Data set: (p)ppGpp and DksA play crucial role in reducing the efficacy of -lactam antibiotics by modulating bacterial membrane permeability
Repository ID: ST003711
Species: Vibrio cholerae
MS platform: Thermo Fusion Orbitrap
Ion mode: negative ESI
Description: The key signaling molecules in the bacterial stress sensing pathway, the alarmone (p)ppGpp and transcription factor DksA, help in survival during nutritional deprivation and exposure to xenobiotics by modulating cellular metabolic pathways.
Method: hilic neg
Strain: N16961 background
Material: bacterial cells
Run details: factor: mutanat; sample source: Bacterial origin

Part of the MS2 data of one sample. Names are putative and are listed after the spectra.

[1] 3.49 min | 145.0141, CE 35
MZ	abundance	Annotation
57.0342	44	C3H5O- loss of C2O4
59.0133	100	C2H3O2- loss of C3H2O3
69.0858	24
73.0289	32	C3H5O2- loss of C2O3
100.9333	28
101.0238	90	C4H5O3- loss of CO2
117.0795	23
[2] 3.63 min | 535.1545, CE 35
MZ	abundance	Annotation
135.0308	53	C5H3N4O-
267.0732	100
268.0768	4
[3] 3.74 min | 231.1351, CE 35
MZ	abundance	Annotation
93.9728	15
99.0694	16
130.0871	100	C6H12NO2-
143.1183	41	C7H15N2O- loss of C3H4O3
184.1672	15
187.1086	89	C8H15N2O3- loss of C2H4O
203.1331	15
[4] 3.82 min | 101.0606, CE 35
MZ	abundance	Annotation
57.0340	16	C3H5O- loss of C2H4O
59.0135	100	C2H3O2- loss of C3H6
67.9386	11
77.9143	13
101.0601	30	C5H9O2- precursor
[5] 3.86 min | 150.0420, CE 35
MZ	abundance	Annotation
66.0094	51
78.0095	4	C3N3- loss of C2H4N2O
82.0408	3	C3H4N3- loss of C2N2O
90.0095	3	C4N3- loss of CH4N2O
107.0359	9	C4H3N4- loss of HNCO
108.0200	8	C4H2N3O- loss of CH2N2
126.0305	21
133.0152	100
150.0417	24	C5H4N5O- precursor
[6] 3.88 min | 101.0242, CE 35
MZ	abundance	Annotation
57.0342	9	C3H5O- loss of CO2
59.0135	100	C2H3O2- loss of C2H2O
60.0166	8
101.0239	13	C4H5O3- precursor
[7] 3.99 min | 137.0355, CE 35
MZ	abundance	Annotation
61.0369	2
66.0346	15	C4H4N- loss of C2HNO2
93.0455	100	C5H5N2- loss of CO2
99.9252	5
110.1133	2
137.0351	4	C6H5N2O2- precursor
[8] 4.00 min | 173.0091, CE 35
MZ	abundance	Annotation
72.0362	7
85.0291	100	C4H5O2- loss of C2O4
93.0454	32
111.0080	9	C5H3O3- loss of CH2O3
129.0190	12	C5H5O4- loss of CO2
129.0738	6
137.0353	15
[9] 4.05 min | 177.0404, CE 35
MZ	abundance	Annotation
57.0341	4	C3H5O-
57.0597	4
59.0133	18	C2H3O2- acetate or sugar cross-ring ion
65.0860	4
85.0290	6	C4H5O2- loss of C2H4O4
87.0084	100	C3H3O3- loss of C3H6O3
129.0188	11	C5H5O4- loss of CH4O2
[10] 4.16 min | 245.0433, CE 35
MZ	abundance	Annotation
78.9587	100	O3P-
96.9692	8	H2O4P-
152.9954	71	C3H6O5P- loss of C3H8O3
171.0060	27	C3H8O6P- loss of C3H6O2
245.0428	38	C6H14O8P- precursor
[11] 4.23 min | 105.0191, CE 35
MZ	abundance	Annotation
59.0135	100	C2H3O2- loss of CH2O2
75.0082	5	C2H3O3- loss of CH2O
105.0188	7	C3H5O4- precursor
[12] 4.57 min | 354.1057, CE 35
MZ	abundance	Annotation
110.8812	3
124.1517	3
133.0150	5
140.1403	4
150.0417	28	C5H4N5O-
160.1753	3
176.0567	8
181.2214	3
189.0280	4
204.0523	100	C8H6N5O2-
282.0838	26	C10H12N5O5- loss of C3H4O2
292.3332	3
336.0952	14
[13] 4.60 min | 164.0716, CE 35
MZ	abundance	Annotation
72.0088	45	C2H2NO2- loss of C7H8
91.0550	7	C7H7- (piece *Cc1ccccc1)
128.0349	2
147.0447	100	C9H7O2- loss of NH3
164.0712	35	C9H10NO2- precursor
[14] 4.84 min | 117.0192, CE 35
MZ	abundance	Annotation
73.0292	100	C3H5O2- loss of CO2
99.0084	7	C4H3O3- loss of H2O
117.0189	12	C4H5O4- precursor
[15] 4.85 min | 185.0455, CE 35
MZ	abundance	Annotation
69.0340	2
79.0549	4
95.0498	6	C6H7O- loss of C2H2O4
97.0655	100	C6H9O- loss of C2O4
141.0551	3
[16] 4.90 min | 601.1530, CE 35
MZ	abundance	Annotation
150.0417	39	C5H4N5O-
282.0840	100
283.0875	2
318.0605	18
[17] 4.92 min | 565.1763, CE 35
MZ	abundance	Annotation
133.0152	5
150.0416	91	C5H4N5O-
282.0839	100
283.0878	3
[18] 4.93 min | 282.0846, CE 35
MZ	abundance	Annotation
107.0359	4	C4H3N4-
108.0200	7	C4H2N3O-
126.0305	8	C4H4N3O2-
133.0152	35
150.0417	100	C5H4N5O- (piece *n1cnc2c(=O)nc(N)[nH]c21)
282.0840	13	C10H12N5O5- precursor
[19] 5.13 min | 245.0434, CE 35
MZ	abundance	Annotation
59.0135	44	C2H3O2-
71.0132	7	C3H3O2-
78.9587	100	O3P-
94.9245	10
96.0978	5
96.9690	9	H2O4P-
101.0238	11	C4H5O3-
108.9015	9
119.0345	11	C4H7O4-
124.1264	5
131.1609	5
152.9953	54	C3H6O5P- loss of C3H8O3
171.0055	15	C3H8O6P- loss of C3H6O2
181.9952	4
243.1890	5
245.0432	24	C6H14O8P- precursor
[20] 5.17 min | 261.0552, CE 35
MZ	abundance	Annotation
57.0877	5
59.0134	16	C2H3O2-
74.0244	100	C2H4NO2-
82.0658	10	C5H8N-
108.9014	9
110.8987	33
111.0559	11	C5H7N2O-
128.0710	9	C6H10NO2-
139.0871	61	C7H11N2O-
171.0772	9	C7H11N2O3- loss of C2H2O2S
182.0496	6
183.0770	84	C8H11N2O3- loss of CH2O2S
215.0665	15	C8H11N2O5- loss of CH2S
219.2735	6
227.0668	7	C9H11N2O5- loss of H2S
237.0543	6
261.0544	7	C9H13N2O5S- precursor

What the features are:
1 (145.0141): The ion is C5H5O5-.
2 (535.1545): The ion is C20H23N8O10-. Likely class: Purine nucleosides.
3 (231.1351): Likely formula C10H20N2O4 ([M-H]-, ion C10H19N2O4-). Likely class: Carboxylic acids and derivatives.
Possible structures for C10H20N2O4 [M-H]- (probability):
0.30 Threonylleucine, CC(C)CC(NC(=O)C(N)C(C)O)C(=O)O
0.20 Thr-Ile, CCC(C)C(NC(=O)C(N)C(C)O)C(=O)O
0.50 not listed
4 (101.0606): The ion is C5H9O2-.
5 (150.0420): [M-H]-, C5H5N5O, Nc1nc2nc[nH]c2c(=O)[nH]1, guanine [level 2]. Belongs to Imidazopyrimidines.
6 (101.0242): The ion is C4H5O3-.
7 (137.0355): Likely formula C6H6N2O2 ([M-H]-, ion C6H5N2O2-).
Possible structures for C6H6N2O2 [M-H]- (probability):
0.26 Urocanic acid, O=C(O)C=Cc1cnc[nH]1
0.08 2-aminonicotinic acid, Nc1ncccc1C(=O)O
0.03 6-aminonicotinic acid, Nc1ccc(C(=O)O)cn1
0.63 not listed
8 (173.0091): The ion is C6H5O6-.
9 (177.0404): [M-H]-, C6H10O6, O=C(O)C(=O)CC(O)C(O)CO, 2-keto-3-deoxy-d-gluconic acid [level 2]. Belongs to Organic acids and derivatives / Keto acids and derivatives.
10 (245.0433): The ion is C6H14O8P-.
11 (105.0191): The ion is C3H5O4-.
12 (354.1057): The ion is C13H16N5O7-. Likely class: Purine nucleosides.
13 (164.0716): C9H11NO2, seen as [M-H]-; assigned to Phenylalanine, NC(Cc1ccccc1)C(=O)O. Likely class: Carboxylic acids and derivatives.
Possible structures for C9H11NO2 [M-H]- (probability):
0.97 Phenylalanine, NC(Cc1ccccc1)C(=O)O
0.03 not listed
14 (117.0192): The ion is C4H5O4-.
15 (185.0455): Likely formula C8H10O5 ([M-H]-, ion C8H9O5-).
Possible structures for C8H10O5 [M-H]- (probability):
0.10 3-(2-hydroxy-4-methyl-5-oxo-2H-furan-3-yl)propanoic acid, CC1=C(CCC(=O)O)C(O)OC1=O
0.90 not listed
16 (601.1530): The ion is C20H26ClN10O10-. This ion alone may not settle the call.
17 (565.1763): The ion is C20H25N10O10-.
18 (282.0846): Guanosine, C10H13N5O5, [M-H]-, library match (level 2). SMILES Nc1nc(=O)c2ncn(C3OC(CO)C(O)C3O)c2[nH]1. Belongs to Nucleosides, nucleotides, and analogues / Purine nucleosides. Co-elutes with 16, which gives this ion as a fragment: possibly formed in the source.
19 (245.0434): The ion is C6H14O8P-. Likely class: Organic phosphoric acids and derivatives.
20 (261.0552): Likely formula C9H14N2O5S ([M-H]-, ion C9H13N2O5S-). Likely class: Carboxylic acids and derivatives.
Possible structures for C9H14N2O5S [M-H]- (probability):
0.14 O=C(O)CNC(=O)C1CCSCC(C(=O)O)N1 (in silico)
0.03 2-(1,3-thiazolidine-4-carbonylamino)pentanedioic acid, O=C(O)CCC(NC(=O)C1CSCN1)C(=O)O
0.83 not listed
